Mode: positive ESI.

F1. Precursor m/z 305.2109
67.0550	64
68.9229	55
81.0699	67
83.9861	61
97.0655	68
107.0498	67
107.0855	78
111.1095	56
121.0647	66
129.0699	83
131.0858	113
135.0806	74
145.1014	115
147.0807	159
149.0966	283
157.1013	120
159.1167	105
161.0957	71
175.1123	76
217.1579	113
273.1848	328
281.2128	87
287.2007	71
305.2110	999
Fragments: 273.1848 C18H25O2+, 157.1013 C12H13+, 149.0966 C10H13O+, 147.0807 C10H11O+, 145.1014 C11H13+, 131.0858 C10H11+. Composition C19H29O3+; not identified further. Retention time: 269 s.

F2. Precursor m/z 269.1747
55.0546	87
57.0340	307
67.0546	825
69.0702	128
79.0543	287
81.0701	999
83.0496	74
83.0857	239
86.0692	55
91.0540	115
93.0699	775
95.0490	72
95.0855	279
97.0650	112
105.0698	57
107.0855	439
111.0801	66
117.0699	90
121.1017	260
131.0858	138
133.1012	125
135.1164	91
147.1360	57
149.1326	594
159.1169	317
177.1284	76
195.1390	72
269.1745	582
Composition C15H25O4+; not identified further. Retention time: 260 s.

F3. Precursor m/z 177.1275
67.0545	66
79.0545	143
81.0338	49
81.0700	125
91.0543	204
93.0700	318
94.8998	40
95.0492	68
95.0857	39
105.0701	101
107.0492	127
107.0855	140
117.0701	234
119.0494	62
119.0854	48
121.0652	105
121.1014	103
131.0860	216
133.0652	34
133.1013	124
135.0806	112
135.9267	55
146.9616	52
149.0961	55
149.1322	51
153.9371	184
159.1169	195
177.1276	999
Composition C12H17O+; not identified further. Retention time: 292 s.

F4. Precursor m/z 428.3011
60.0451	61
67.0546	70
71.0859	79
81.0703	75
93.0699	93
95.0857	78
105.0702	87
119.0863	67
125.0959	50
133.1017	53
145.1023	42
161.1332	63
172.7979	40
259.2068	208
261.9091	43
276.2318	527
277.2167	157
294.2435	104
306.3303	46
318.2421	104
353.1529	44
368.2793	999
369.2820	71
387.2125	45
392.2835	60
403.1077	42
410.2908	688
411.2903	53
Fragment formulas: 410.2908 C23H40NO5+, 368.2793 C21H38NO4+, 277.2167 C18H29O2+, 276.2318 C18H30NO+. Ion C23H42NO6+, likely [M+H]+ of C23H41NO6; structure open. Retention time: 290 s.

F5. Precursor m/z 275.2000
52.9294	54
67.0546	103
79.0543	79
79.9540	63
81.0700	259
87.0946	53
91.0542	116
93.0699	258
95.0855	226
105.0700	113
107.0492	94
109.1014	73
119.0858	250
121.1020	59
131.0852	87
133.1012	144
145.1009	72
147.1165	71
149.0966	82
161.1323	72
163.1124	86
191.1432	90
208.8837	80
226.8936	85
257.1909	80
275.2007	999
Composition C18H27O2+; not identified further. Retention time: 271 s.

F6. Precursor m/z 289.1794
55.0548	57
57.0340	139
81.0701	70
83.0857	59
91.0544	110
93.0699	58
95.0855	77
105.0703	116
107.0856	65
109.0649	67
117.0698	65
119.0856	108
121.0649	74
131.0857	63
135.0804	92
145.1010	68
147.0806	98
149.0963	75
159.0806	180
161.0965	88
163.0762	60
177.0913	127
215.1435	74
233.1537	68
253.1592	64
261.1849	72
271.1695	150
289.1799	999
Fragment formulas: 271.1695 C18H23O2+, 159.0806 C11H11O+, 57.0340 C3H5O+. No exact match. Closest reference: FA 18:4;O ([M+H-H2O]+ 275.2006), shifted by +13.9793 (+O -H2). That gives C18H25O3+. Most simply CH2 oxidized to a carbonyl, position undetermined. The link is tentative. Retention time: 290 s.

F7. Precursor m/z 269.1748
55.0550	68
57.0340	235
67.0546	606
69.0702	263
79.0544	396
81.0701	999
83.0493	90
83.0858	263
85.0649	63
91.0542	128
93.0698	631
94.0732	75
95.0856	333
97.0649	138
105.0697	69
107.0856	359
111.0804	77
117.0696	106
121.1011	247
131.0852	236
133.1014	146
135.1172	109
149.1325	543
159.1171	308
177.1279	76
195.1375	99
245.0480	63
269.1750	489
Main product ions: 149.1325 C11H17+, 107.0856 C8H11+, 93.0698 C7H9+, 81.0701 C6H9+, 79.0544 C6H7+, 67.0546 C5H7+. Composition C15H25O4+; not identified further. Retention time: 292 s.

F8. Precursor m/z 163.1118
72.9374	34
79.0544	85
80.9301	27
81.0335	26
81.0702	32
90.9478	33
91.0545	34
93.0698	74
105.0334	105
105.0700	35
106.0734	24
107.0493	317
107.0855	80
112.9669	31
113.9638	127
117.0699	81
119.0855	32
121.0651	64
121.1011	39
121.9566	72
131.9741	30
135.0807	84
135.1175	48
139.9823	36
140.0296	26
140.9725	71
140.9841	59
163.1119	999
Fragment formulas: 107.0493 C7H7O+, 105.0334 C7H5O+, 79.0544 C6H7+. Composition C11H15O+; not identified further. Retention time: 263 s.

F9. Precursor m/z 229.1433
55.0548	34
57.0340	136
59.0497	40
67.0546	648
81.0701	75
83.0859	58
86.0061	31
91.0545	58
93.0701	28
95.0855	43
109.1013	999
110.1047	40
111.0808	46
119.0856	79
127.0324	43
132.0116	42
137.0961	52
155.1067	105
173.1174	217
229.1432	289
Fragment formulas: 173.1174 C9H17O3+, 109.1013 C8H13+, 67.0546 C5H7+, 57.0340 C3H5O+. Ion C12H21O4+, likely [M+H]+ of C12H20O4; structure open. Retention time: 279 s.

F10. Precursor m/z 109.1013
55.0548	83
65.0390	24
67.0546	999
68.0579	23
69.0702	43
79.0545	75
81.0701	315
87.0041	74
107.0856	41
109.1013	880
Composition C8H13+; not identified further. Retention time: 265 s.

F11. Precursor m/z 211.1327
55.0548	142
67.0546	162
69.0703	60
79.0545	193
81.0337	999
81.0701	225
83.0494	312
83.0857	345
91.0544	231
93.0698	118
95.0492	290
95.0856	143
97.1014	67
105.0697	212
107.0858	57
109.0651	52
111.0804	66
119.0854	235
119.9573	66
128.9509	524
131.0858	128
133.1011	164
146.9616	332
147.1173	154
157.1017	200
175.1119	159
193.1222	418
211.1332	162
Ion C12H19O3+, likely [M+H]+ of C12H18O3; structure open. Retention time: 283 s.
Candidates for C12H18O3 [M+H]+, with the chance of each: 2-furan-octanoic acid, O=C(O)CCCCCCCc1ccco1, p=0.29 | other, p=0.71

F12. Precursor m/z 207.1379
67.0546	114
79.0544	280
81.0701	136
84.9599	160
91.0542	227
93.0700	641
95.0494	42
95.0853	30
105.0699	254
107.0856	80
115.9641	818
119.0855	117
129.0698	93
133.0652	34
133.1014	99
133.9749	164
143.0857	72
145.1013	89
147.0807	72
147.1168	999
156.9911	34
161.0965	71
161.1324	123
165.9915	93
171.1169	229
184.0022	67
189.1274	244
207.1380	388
Fragment formulas: 147.1168 C11H15+, 105.0699 C8H9+, 93.0700 C7H9+, 79.0544 C6H7+. Composition C13H19O2+; not identified further. Retention time: 293 s.

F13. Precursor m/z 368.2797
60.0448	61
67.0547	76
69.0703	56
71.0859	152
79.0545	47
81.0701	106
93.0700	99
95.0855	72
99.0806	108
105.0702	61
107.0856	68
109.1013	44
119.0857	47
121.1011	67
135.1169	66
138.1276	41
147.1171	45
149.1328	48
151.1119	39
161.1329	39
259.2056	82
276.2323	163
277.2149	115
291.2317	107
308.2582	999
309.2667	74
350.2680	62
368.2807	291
Composition C21H38NO4+; not identified further. Retention time: 285 s.

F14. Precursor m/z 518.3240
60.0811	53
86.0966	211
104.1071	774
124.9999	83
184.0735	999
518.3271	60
Level 3: LPC 18:3 | C26H48NO7P | [M+H]+. Retention time: 286 s.

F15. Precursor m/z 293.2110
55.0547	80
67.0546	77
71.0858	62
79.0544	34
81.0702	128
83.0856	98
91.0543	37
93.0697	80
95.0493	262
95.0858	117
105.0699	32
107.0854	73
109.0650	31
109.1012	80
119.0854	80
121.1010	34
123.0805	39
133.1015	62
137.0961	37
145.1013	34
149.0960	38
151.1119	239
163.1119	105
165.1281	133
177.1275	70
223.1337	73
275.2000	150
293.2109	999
Composition C18H29O3+; not identified further. Retention time: 261 s.

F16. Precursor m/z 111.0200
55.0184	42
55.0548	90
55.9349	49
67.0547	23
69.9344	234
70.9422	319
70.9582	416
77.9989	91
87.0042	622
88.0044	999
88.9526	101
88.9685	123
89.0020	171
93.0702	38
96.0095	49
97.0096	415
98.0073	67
No annotation. Retention time: 284 s.

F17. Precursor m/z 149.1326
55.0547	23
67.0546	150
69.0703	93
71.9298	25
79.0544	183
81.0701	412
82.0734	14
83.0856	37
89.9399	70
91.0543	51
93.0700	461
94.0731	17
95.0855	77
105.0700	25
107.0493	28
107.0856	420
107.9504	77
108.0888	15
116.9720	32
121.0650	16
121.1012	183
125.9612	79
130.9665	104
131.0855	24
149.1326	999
Composition C11H17+; not identified further. Retention time: 265 s.

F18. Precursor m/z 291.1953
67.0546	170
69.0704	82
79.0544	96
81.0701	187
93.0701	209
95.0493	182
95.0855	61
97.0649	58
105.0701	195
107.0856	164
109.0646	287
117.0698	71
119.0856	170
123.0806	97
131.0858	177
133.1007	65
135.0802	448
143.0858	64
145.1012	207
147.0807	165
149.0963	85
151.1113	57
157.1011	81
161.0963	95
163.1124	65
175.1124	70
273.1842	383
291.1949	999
Composition C18H27O3+; not identified further. Retention time: 273 s.

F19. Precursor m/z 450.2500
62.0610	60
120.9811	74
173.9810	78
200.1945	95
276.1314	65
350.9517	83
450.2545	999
Unknown. Retention time: 281 s.

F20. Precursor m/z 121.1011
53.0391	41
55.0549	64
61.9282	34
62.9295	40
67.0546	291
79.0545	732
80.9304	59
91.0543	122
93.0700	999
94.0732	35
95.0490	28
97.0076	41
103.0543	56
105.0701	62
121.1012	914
Composition C9H13+; not identified further. Retention time: 287 s.
Candidates for C9H14O [M+H-H2O]+, with the chance of each: cyclonona-2,6-dien-1-ol, OC1C=CCCC=CCC1, p=0.06 | nona-3,5,7-trien-2-ol, CC=CC=CC=CC(C)O, p=0.03 | other, p=0.91

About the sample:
Source: Mus musculus
Mass spectrometer: Q Exactive
Run details: extract: methanol-water (1:1); material: kidney; sex: female; method: C18 reverse phase, positive ESI, Q Exactive
Dataset: ABX 3D Mouse Plates 17-21
Accession: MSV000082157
